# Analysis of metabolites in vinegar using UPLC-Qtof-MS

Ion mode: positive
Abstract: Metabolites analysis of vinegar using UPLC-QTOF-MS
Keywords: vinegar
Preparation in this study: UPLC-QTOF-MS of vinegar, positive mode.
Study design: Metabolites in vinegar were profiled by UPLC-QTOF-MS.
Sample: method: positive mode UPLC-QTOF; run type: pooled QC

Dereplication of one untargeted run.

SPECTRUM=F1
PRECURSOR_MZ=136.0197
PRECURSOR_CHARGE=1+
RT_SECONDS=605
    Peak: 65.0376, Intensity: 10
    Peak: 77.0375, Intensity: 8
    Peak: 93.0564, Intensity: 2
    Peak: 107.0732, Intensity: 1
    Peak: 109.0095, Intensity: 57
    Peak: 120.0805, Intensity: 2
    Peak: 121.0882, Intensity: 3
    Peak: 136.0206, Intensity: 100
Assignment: Composition C7H6NS+; not identified further.
Assigned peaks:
- 136.0206 C7H6NS+ (precursor)
- 109.0095 C6H5S+
- 77.0375 C6H5+
- 65.0376 C5H5+

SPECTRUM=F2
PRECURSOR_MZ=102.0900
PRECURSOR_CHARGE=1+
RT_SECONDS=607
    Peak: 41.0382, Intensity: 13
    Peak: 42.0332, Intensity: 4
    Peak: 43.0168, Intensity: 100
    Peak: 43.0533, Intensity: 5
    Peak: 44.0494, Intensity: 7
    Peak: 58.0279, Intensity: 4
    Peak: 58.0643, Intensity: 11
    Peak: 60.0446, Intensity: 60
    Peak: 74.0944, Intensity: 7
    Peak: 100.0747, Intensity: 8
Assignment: Composition C5H12NO+; not identified further.
Assigned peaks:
- 74.0944 C4H12N+
- 60.0446 C2H6NO+
- 58.0643 C3H8N+
- 44.0494 C2H6N+
- 43.0533 C3H7+
- 43.0168 C2H3O+
- 42.0332 C2H4N+
- 41.0382 C3H5+

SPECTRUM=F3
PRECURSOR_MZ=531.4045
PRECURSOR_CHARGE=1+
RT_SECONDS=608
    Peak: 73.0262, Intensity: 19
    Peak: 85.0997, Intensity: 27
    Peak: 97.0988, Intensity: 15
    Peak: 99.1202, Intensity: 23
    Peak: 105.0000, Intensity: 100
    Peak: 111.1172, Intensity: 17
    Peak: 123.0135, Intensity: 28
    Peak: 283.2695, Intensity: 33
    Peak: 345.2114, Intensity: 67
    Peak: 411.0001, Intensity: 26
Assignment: Likely formula C30H58O5S ([M+H]+, ion C30H59O5S+).
Structure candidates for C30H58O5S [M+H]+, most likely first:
- Didodecyl 3,3'-sulphinylbispropionate, CCCCCCCCCCCCOC(=O)CC[S+]([O-])CCC(=O)OCCCCCCCCCCCC (30%)
- CCCCCCCCCCCCOC(=O)CCSCCC(=O)OCCCCCCC(O)CCCCC (21%)
- none of these (49%)
Assigned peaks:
- 345.2114 C18H33O4S+
- 111.1172 C8H15+
- 105.0000 C3H5O2S+
- 85.0997 C6H13+
- 73.0262 C3H5O2+

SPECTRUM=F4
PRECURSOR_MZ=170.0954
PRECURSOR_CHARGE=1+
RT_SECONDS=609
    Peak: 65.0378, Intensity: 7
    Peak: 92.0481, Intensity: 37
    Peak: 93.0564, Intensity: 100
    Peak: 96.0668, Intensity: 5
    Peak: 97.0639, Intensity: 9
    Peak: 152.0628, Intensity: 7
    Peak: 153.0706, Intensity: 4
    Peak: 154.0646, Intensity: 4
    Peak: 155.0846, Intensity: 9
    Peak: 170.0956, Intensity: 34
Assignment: Composition C12H12N+; not identified further.
Assigned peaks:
- 170.0956 C12H12N+ (precursor)
- 153.0706 C12H9+
- 92.0481 C6H6N+
- 65.0378 C5H5+

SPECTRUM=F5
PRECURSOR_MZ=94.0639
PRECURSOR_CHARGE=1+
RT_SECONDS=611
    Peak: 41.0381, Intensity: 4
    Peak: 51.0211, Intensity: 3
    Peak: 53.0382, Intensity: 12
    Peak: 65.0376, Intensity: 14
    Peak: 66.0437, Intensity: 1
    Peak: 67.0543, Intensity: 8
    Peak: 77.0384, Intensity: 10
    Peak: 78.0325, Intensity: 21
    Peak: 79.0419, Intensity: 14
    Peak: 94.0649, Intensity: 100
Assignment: Composition C6H8N+; not identified further.
Assigned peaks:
- 94.0649 C6H8N+ (precursor)
- 78.0325 C5H4N+
- 77.0384 C6H5+
- 67.0543 C5H7+
- 65.0376 C5H5+
- 53.0382 C4H5+
- 51.0211 C4H3+
- 41.0381 C3H5+
